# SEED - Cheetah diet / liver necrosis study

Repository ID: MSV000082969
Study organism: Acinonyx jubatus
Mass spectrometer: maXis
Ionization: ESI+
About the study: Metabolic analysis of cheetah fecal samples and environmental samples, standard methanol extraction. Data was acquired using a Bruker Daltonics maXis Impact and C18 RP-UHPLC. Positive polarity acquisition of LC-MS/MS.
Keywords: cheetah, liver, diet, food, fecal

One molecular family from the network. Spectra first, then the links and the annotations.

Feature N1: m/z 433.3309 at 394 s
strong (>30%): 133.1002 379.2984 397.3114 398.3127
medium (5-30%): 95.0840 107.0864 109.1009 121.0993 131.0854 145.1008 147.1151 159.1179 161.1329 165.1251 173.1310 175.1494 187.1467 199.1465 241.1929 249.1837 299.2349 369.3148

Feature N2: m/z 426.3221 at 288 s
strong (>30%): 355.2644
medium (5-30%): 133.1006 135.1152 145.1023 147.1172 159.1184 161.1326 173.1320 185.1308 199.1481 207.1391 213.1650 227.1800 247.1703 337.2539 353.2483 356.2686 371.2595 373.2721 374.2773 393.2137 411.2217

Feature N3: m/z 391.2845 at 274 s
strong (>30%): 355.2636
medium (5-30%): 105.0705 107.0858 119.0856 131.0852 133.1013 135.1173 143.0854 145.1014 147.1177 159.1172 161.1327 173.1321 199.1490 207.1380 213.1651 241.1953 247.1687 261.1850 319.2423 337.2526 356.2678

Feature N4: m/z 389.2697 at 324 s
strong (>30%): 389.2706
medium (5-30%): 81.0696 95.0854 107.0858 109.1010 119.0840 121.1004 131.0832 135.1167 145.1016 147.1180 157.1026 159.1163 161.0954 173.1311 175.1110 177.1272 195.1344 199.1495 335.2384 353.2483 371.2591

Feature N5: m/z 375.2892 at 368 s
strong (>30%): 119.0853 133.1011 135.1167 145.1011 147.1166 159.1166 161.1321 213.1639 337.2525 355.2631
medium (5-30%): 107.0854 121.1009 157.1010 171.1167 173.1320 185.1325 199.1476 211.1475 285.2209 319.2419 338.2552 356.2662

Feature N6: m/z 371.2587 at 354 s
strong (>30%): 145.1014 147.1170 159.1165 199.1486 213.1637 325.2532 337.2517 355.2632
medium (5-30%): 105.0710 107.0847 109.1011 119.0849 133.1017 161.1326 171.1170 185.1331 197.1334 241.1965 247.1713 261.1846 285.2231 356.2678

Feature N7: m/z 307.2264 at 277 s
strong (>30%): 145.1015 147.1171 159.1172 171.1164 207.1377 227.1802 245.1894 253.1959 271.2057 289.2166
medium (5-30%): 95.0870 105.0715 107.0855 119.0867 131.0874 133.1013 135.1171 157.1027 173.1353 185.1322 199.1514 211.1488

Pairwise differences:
N3 - N5: 15.9953 (+O)
N3 - N6: 20.0258 (+H4O)
N1 - N3: 42.0464 (+C3H6)
N2 - N3: 35.0376 (+H5NO)
N3 - N7: 84.0580 (+C5H8O)
N4 - N7: 82.0432 (+C5H6O)

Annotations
N3: Putatively cholic acid (C24H40O5, [M+H-H2O]+): CC(CCC(=O)O)C1CCC2C3C(O)CC4CC(O)CCC4(C)C3CC(O)C12C
N5: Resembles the [M+H-H2O]+ spectrum of cholic acid (CC(CCC(=O)O)C1CCC2C3C(O)CC4CC(O)CCC4(C)C3CC(O)C12C, m/z 391.2843); the precursor differs by -O. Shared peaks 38, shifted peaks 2. That gives C24H39O3+. The link is tentative.
N6: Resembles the [M+H-H2O]+ spectrum of a known compound (CC(C=CC(=O)O)C1CCC2C3C(O)CC4CC(O)CCC4(C)C3CCC12C, m/z 373.2737); the precursor differs by -H2. (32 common, 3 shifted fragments) Ion formula C24H35O3+. Treat the relationship as a lead only.
N1: Ion formula C27H45O4+; adduct and structure open.
N2: [M+NH4]+ of C24H40O5. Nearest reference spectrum cholic acid, CC(CCC(=O)O)C1CCC2C3C(O)CC4CC(O)CCC4(C)C3CC(O)C12C; the fit is partial, so an isomer is as likely.
N7: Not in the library, but it fragments like androstanedione (CC12CCC3C(CCC4CC(=O)CCC43C)C1CCC2=O) offset by +18.0106 = +H2O. 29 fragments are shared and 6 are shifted. Ion formula C19H31O3+. The link is tentative.
N4: Ion formula C24H37O4+; adduct and structure open.
